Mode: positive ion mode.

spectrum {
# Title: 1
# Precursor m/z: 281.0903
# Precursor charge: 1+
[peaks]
mz 120.0423 intens 85 = C7H6NO+
mz 132.0431 intens 251 = C8H6NO+
mz 134.0595 intens 48 = C8H8NO+
mz 136.0377 intens 80 = C7H6NO2+
mz 144.0438 intens 97 = C9H6NO+
mz 148.0369 intens 401 = C8H6NO2+
mz 149.0209 intens 62 = C8H5O3+
mz 149.0458 intens 117
mz 150.0239 intens 99
mz 150.0534 intens 91 = C8H8NO2+
mz 151.0264 intens 88
mz 160.0371 intens 45 = C9H6NO2+
mz 172.0384 intens 55 = C10H6NO2+
mz 180.0837 intens 40
mz 188.0391 intens 41
mz 196.9651 intens 34
mz 202.0502 intens 51 = C11H8NO3+ (C5H5N lost)
mz 219.0914 intens 66 = C15H11N2+ (CH2O3 lost)
mz 235.0850 intens 202 = C15H11N2O+ (CH2O2 lost)
mz 236.0609 intens 83
mz 239.0854 intens 83
mz 253.0956 intens 66 = C15H13N2O2+ (CO lost)
mz 263.0797 intens 999 = C16H11N2O2+ (H2O lost)
mz 265.0208 intens 160
}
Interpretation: Likely formula C16H12N2O3 ([M+H]+, ion C16H13N2O3+). Estimated probability 0.91. Observed at 0.4 min.

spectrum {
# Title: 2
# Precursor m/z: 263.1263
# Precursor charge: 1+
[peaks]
mz 41.0381 intens 148 = C3H5+
mz 43.0166 intens 92 = C2H3O+
mz 55.0541 intens 226 = C4H7+
mz 57.0321 intens 112 = C3H5O+
mz 61.0276 intens 39
mz 67.0544 intens 40 = C5H7+
mz 69.0324 intens 932 = C4H5O+
mz 71.0486 intens 42 = C4H7O+
mz 73.0316 intens 42
mz 78.9841 intens 44
mz 83.0486 intens 999 = C5H7O+
mz 85.0272 intens 757 = C4H5O2+
mz 99.0429 intens 115 = C5H7O2+
mz 105.0688 intens 101 = C8H9+
mz 107.0834 intens 349 = C8H11+
mz 111.0445 intens 251 = C6H7O2+
mz 117.0739 intens 53
mz 119.0854 intens 206 = C9H11+
mz 133.0651 intens 95 = C9H9O+
mz 135.0829 intens 153
mz 175.1137 intens 87
mz 191.1505 intens 45
mz 219.0939 intens 122
}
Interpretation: The ion is C15H19O4+. Estimated probability 0.97. Observed at 0.5 min.

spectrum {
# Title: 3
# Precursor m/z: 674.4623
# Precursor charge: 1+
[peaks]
mz 267.1235 intens 143
mz 323.1866 intens 439
mz 379.2492 intens 62
mz 415.1765 intens 145
mz 433.1875 intens 561 = C23H29O8+
mz 471.2411 intens 363
mz 489.2523 intens 973
mz 527.3023 intens 725
mz 545.3130 intens 999 = C31H45O8+
mz 550.4484 intens 169 = C33H60NO5+
mz 583.3630 intens 105
mz 601.3760 intens 52 = C35H53O8+ (C4H11N lost)
mz 639.4296 intens 60
}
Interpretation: The ion is C39H64NO8+. Class: Benzene and substituted derivatives. Estimated probability 0.94. Observed at 0.5 min.

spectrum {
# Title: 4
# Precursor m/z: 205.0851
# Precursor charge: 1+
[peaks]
mz 41.0371 intens 34
mz 43.0171 intens 34
mz 57.0698 intens 132 = C4H9+
mz 65.0380 intens 949 = C5H5+
mz 79.0521 intens 70 = C6H7+
mz 87.0445 intens 229 = C4H7O2+
mz 93.0301 intens 347
mz 93.0669 intens 51
mz 105.0694 intens 90 = C8H9+
mz 121.0280 intens 511 = C7H5O2+ (C5H8O lost)
mz 121.0400 intens 280
mz 122.0587 intens 58
mz 145.1019 intens 84
mz 149.0225 intens 999 = C8H5O3+ (C4H8 lost)
mz 159.1141 intens 88
mz 162.1286 intens 45
}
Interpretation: The ion is C12H13O3+. Estimated probability 0.99. Observed at 0.5 min.

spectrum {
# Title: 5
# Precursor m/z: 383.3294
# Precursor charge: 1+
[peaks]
mz 69.0671 intens 200
mz 81.0691 intens 446 = C6H9+
mz 91.0522 intens 215 = C7H7+
mz 95.0845 intens 384 = C7H11+
mz 97.1055 intens 174
mz 105.0694 intens 272 = C8H9+
mz 107.0854 intens 175 = C8H11+
mz 109.1003 intens 301 = C8H13+
mz 119.0834 intens 825 = C9H11+
mz 123.1169 intens 241 = C9H15+
mz 131.0847 intens 313 = C10H11+
mz 133.1017 intens 558 = C10H13+
mz 135.1195 intens 178
mz 145.0994 intens 368 = C11H13+
mz 147.1179 intens 351
mz 149.1324 intens 275 = C11H17+
mz 157.0981 intens 464
mz 159.1165 intens 687 = C12H15+
mz 161.1299 intens 429 = C12H17+
mz 173.1342 intens 233
mz 175.1521 intens 287
mz 185.1401 intens 175
mz 189.1652 intens 277
mz 197.1298 intens 316 = C15H17+
mz 201.1645 intens 285 = C15H21+
mz 203.1813 intens 206
mz 211.1452 intens 269 = C16H19+
mz 213.1638 intens 611 = C16H21+
mz 217.1947 intens 320 = C16H25+
mz 225.1608 intens 290 = C17H21+
mz 257.2212 intens 181
mz 265.1841 intens 340
mz 271.2074 intens 556
mz 309.2559 intens 325 = C23H33+ (C4H10O lost)
mz 365.3206 intens 999 = C27H41+ (H2O lost)
mz 383.3261 intens 804 = C27H43O+ precursor
}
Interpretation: The ion is C27H43O+. Class: Steroids and steroid derivatives. Estimated probability 1.00. Observed at 0.5 min.
Structure candidates for C27H42O [M+H]+, most likely first: 7-dehydrodesmosterol, CC(C)=CCCC(C)C1CCC2C3=CC=C4CC(O)CCC4(C)C3CCC21C 30%; CC(CC1CCCC1)C1CCC2C3=CC=C4CC(O)CCC4(C)C3CCC21C 4%; something else 66%

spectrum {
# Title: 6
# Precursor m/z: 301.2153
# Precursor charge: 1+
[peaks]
mz 71.0577 intens 311
mz 81.0692 intens 986 = C6H9+
mz 93.0688 intens 999 = C7H9+
mz 95.0837 intens 428 = C7H11+
mz 105.0670 intens 666
mz 109.1023 intens 403 = C8H13+
mz 119.0877 intens 479
mz 121.0998 intens 773 = C9H13+
mz 123.1161 intens 429 = C9H15+
mz 131.0849 intens 562 = C10H11+
mz 133.0732 intens 324
mz 133.1002 intens 506 = C10H13+
mz 145.1014 intens 402 = C11H13+
mz 149.0215 intens 429
mz 157.1009 intens 352 = C12H13+
mz 159.1172 intens 642 = C12H15+
mz 161.0953 intens 423 = C11H13O+
mz 161.1344 intens 423
mz 169.1020 intens 342 = C13H13+
mz 171.1127 intens 482
mz 173.0979 intens 277
mz 173.1329 intens 323 = C13H17+
mz 185.1261 intens 287
mz 191.1418 intens 582 = C13H19O+
mz 197.1311 intens 419 = C15H17+
mz 203.1457 intens 300
mz 223.1091 intens 367
mz 223.1404 intens 629
mz 241.1940 intens 327 = C18H25+ (C2H4O2 lost)
mz 255.0684 intens 280
mz 265.1932 intens 429 = C20H25+ (2 H2O lost)
mz 283.1497 intens 532
mz 283.2100 intens 473
mz 284.0500 intens 355
mz 284.2939 intens 296
mz 301.2176 intens 792 = C20H29O2+ precursor
}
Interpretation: The ion is C20H29O2+. Estimated probability 0.99. Observed at 0.5 min.

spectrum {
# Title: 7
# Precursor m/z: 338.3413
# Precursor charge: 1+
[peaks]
mz 43.0534 intens 128
mz 55.0535 intens 254 = C4H7+
mz 57.0690 intens 519 = C4H9+
mz 67.0530 intens 242 = C5H7+
mz 69.0689 intens 890 = C5H9+
mz 71.0848 intens 445 = C5H11+
mz 79.0528 intens 117 = C6H7+
mz 81.0688 intens 464 = C6H9+
mz 83.0845 intens 999 = C6H11+
mz 85.1002 intens 262 = C6H13+
mz 86.0588 intens 165 = C4H8NO+
mz 93.0687 intens 252 = C7H9+
mz 95.0846 intens 568 = C7H11+
mz 97.0646 intens 228 = C6H9O+
mz 97.1001 intens 819 = C7H13+
mz 100.0747 intens 327 = C5H10NO+
mz 107.0840 intens 275 = C8H11+
mz 109.0999 intens 371 = C8H13+
mz 111.0800 intens 276 = C7H11O+
mz 111.1156 intens 372 = C8H15+
mz 114.0905 intens 358 = C6H12NO+
mz 121.1002 intens 445 = C9H13+
mz 123.1158 intens 189 = C9H15+
mz 125.0955 intens 213 = C8H13O+
mz 128.1066 intens 195 = C7H14NO+
mz 135.1160 intens 501 = C10H15+
mz 139.1110 intens 169 = C9H15O+
mz 140.0065 intens 238
mz 149.1319 intens 331 = C11H17+
mz 157.0339 intens 245
mz 163.1473 intens 163 = C12H19+
mz 177.1631 intens 106 = C13H21+
mz 180.0135 intens 187
mz 303.3044 intens 215 = C22H39+ (H2O + NH3 lost)
mz 321.3179 intens 184
mz 338.3410 intens 257 = C22H44NO+ precursor
}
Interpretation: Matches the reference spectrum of FA 22:1 amide: C22H43NO, ion [M+H]+. The chain is known only by its carbons and double bonds. (fatty acid amide). Observed at 0.5 min.

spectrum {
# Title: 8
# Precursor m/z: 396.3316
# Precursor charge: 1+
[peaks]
mz 45.0333 intens 156 = C2H5O+
mz 57.0692 intens 62 = C4H9+
mz 71.0852 intens 110 = C5H11+
mz 85.1006 intens 113 = C6H13+
mz 89.0597 intens 999 = C4H9O2+
mz 133.0864 intens 760 = C6H13O3+
mz 151.0972 intens 64 = C6H15O4+
mz 177.1128 intens 132 = C8H17O4+
mz 195.1236 intens 80
mz 239.1512 intens 368
}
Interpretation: Likely formula C20H42O6 ([M+NH4]+, ion C20H46NO6+). Class: Organooxygen compounds. Estimated probability 0.95. Observed at 0.6 min.
Structure candidates for C20H42O6 [M+NH4]+, most likely first: 2-[2-[2-[2-(2-decoxyethoxy)ethoxy]ethoxy]ethoxy]ethanol, CCCCCCCCCCOCCOCCOCCOCCOCCO 14%; CCCCCCCCC(C)OCCOCCOCCOCCOCCO 13%; CCCCCCC(C)CCOCCOCCOCCOCCOCCO 4%; CCCCCCCC(CC)OCCOCCOCCOCCOCCO 3%; something else 66%

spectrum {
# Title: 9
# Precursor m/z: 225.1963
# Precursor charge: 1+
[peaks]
mz 41.0351 intens 30
mz 44.0115 intens 31 = CH2NO+
mz 55.0536 intens 393 = C4H7+
mz 61.0388 intens 967
mz 72.0803 intens 33
mz 83.0850 intens 999 = C6H11+ (piece *C1CCCCC1)
mz 100.1110 intens 826 = C6H14N+ (piece *NC1CCCCC1)
mz 119.0493 intens 43
mz 143.1178 intens 726 = C7H15N2O+ (piece *NC(=O)NC1CCCCC1)
mz 151.0866 intens 48
mz 166.0683 intens 40
mz 225.1983 intens 712
}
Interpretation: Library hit: Dicyclohexylurea; C13H24N2O; [M+H]+; O=C(NC1CCCCC1)NC1CCCCC1. Stereochemistry is not determined. Belongs to Organic acids and derivatives / Organic carbonic acids and derivatives. Observed at 0.6 min.

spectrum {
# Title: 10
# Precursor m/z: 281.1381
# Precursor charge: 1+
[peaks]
mz 43.0175 intens 34
mz 55.0519 intens 32
mz 57.0327 intens 80 = C3H5O+
mz 61.0264 intens 66 = C2H5O2+
mz 69.0324 intens 435 = C4H5O+
mz 83.0489 intens 76 = C5H7O+
mz 85.0275 intens 92 = C4H5O2+
mz 91.0545 intens 132 = C7H7+
mz 105.0677 intens 68 = C8H9+
mz 107.0848 intens 999 = C8H11+
mz 111.0444 intens 47 = C6H7O2+
mz 119.0473 intens 130 = C8H7O+
mz 119.0856 intens 72 = C9H11+
mz 133.0640 intens 42 = C9H9O+
mz 135.0795 intens 705 = C9H11O+
mz 149.0225 intens 88 = C8H5O3+
mz 150.0265 intens 131
mz 151.0283 intens 119
mz 248.9890 intens 38
}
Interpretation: The ion is C15H21O5+. Estimated probability 1.00. Observed at 0.6 min.
Structure candidates for C15H22O6 [M+H-H2O]+, most likely first: Cc1ccc(C2OC(CO)C(O)C(C(O)CO)O2)cc1C 18%; Cc1ccc(C2OCC(O)C(C(O)C(O)CO)O2)cc1C 8%; something else 74%

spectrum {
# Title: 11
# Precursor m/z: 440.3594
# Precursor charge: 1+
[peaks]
mz 45.0330 intens 123 = C2H5O+
mz 57.0691 intens 46 = C4H9+
mz 71.0850 intens 94 = C5H11+
mz 85.1007 intens 109 = C6H13+
mz 89.0595 intens 999 = C4H9O2+
mz 133.0861 intens 927 = C6H13O3+
mz 141.1634 intens 55 = C10H21+
mz 177.1129 intens 293
mz 195.1234 intens 77 = C8H19O5+
mz 239.1501 intens 83
mz 283.1771 intens 463
mz 423.3345 intens 32
}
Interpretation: The ion is C22H50NO7+. Class: Organooxygen compounds. Estimated probability 1.00. Observed at 0.6 min.

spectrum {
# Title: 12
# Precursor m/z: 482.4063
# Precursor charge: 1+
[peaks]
mz 45.0329 intens 88 = C2H5O+
mz 71.0848 intens 33
mz 85.1012 intens 39
mz 89.0593 intens 846
mz 133.0860 intens 999
mz 177.1121 intens 438
mz 195.1256 intens 78
mz 221.1387 intens 35
mz 239.1503 intens 125
mz 283.1775 intens 982
mz 465.3765 intens 49 = C25H53O7+ (NH3 lost)
}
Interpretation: Likely formula C25H52O7 ([M+NH4]+, ion C25H56NO7+). Estimated probability 0.98. Observed at 0.6 min.
Structure candidates for C25H52O7 [M+NH4]+, most likely first: CCCCCCCCCCCCCOCCOCCOCCOCCOCCOCCO 50%; something else 50%

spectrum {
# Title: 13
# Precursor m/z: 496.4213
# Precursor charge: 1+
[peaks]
mz 45.0328 intens 62 = C2H5O+
mz 89.0590 intens 704
mz 133.0857 intens 690
mz 177.1118 intens 327
mz 195.1210 intens 87 = C8H19O5+
mz 239.1516 intens 82
mz 283.1767 intens 999 = C12H27O7+
mz 479.3900 intens 31
}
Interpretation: Likely formula C26H54O7 ([M+NH4]+, ion C26H58NO7+). Class: Organooxygen compounds. Estimated probability 0.91. Observed at 0.6 min.
Structure candidates for C26H54O7 [M+NH4]+, most likely first: 3,6,9,12,15,18-Hexaoxadotriacontan-1-ol, CCCCCCCCCCCCCCOCCOCCOCCOCCOCCOCCO 30%; CCCCCCCCCCCCC(C)OCCOCCOCCOCCOCCOCCO (in silico) 7%; something else 63%

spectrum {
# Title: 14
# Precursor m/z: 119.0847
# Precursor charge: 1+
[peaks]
mz 50.0199 intens 67
mz 53.0391 intens 35
mz 60.0456 intens 55
mz 65.0383 intens 394 = C5H5+ (C4H6 lost)
mz 77.0389 intens 262 = C6H5+ (C3H6 lost)
mz 78.0464 intens 105
mz 91.0541 intens 999 = C7H7+ (C2H4 lost)
mz 103.0617 intens 242
mz 104.0647 intens 219
mz 117.0710 intens 116
}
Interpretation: The ion is C9H11+. Class: Benzene and substituted derivatives. Estimated probability 1.00. Observed at 0.6 min.

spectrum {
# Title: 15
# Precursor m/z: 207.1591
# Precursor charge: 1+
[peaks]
mz 41.0386 intens 119 = C3H5+
mz 45.0334 intens 329 = C2H5O+
mz 59.0487 intens 184 = C3H7O+
mz 73.0639 intens 999 = C4H9O+
mz 147.0634 intens 41
mz 191.0031 intens 39
}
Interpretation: Likely formula C10H22O4 ([M+H]+, ion C10H23O4+). Estimated probability 0.95. Observed at 0.6 min.
Structure candidates for C10H22O4 [M+H]+, most likely first: COCC(C)OCC(C)OCC(C)O 44%; 2-[2-(2-methoxypropoxy)propoxy]propan-1-ol, COC(C)COC(C)COC(C)CO 4%; something else 52%

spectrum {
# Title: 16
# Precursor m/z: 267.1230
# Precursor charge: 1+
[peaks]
mz 43.0176 intens 71 = C2H3O+
mz 55.0535 intens 41 = C4H7+
mz 57.0325 intens 146 = C3H5O+
mz 61.0278 intens 143 = C2H5O2+
mz 69.0328 intens 849 = C4H5O+
mz 71.0493 intens 37
mz 73.0274 intens 58 = C3H5O2+
mz 77.0376 intens 90 = C6H5+
mz 81.0330 intens 34
mz 83.0487 intens 212 = C5H7O+
mz 85.0278 intens 265 = C4H5O2+
mz 91.0532 intens 155 = C7H7+
mz 93.0694 intens 999 = C7H9+
mz 99.0448 intens 41 = C5H7O2+
mz 105.0690 intens 57 = C8H9+
mz 111.0435 intens 78 = C6H7O2+
mz 121.0641 intens 992 = C8H9O+
mz 147.0650 intens 31
}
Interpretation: The ion is C14H19O5+. Estimated probability 1.00. Observed at 0.6 min.
Structure candidates for C14H20O6 [M+H-H2O]+, most likely first: Cc1ccc(C2OC(CO)C(O)C(C(O)CO)O2)cc1 6%; Cc1ccc(C2OCC(O)C(C(O)C(O)CO)O2)cc1 6%; something else 88%

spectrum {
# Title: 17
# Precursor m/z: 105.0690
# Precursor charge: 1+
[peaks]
mz 45.0334 intens 92
mz 50.0154 intens 33
mz 51.0233 intens 125 = C4H3+ (C4H6 lost)
mz 53.0396 intens 71 = C4H5+ (C4H4 lost)
mz 61.0110 intens 70
mz 77.0389 intens 999 = C6H5+ (C2H4 lost)
mz 79.0545 intens 163 = C6H7+ (C2H2 lost)
mz 103.0552 intens 107
mz 105.0721 intens 112
}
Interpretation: The ion is C8H9+. Estimated probability 1.00. Observed at 0.6 min.

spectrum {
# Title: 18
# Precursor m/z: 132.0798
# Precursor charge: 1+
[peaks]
mz 77.0385 intens 189 = C6H5+ (C3H5N lost)
mz 79.0549 intens 58 = C6H7+ (C3H3N lost)
mz 89.0383 intens 47 = C7H5+ (C2H5N lost)
mz 90.0449 intens 44
mz 91.0547 intens 39
mz 93.0568 intens 42
mz 103.0524 intens 41 = C8H7+ (CH3N lost)
mz 105.0687 intens 153 = C8H9+ (HCN lost)
mz 115.0533 intens 312 = C9H7+ (NH3 lost)
mz 117.0573 intens 999
mz 130.0660 intens 162
mz 132.0807 intens 420 = C9H10N+ precursor
}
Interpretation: The ion is C9H10N+. Estimated probability 1.00. Observed at 0.6 min.

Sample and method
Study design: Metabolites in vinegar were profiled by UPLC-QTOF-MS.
Preparation in this study: UPLC-QTOF-MS of vinegar, positive mode.
Run type: pooled QC
Method: positive mode UPLC-QTOF
Title: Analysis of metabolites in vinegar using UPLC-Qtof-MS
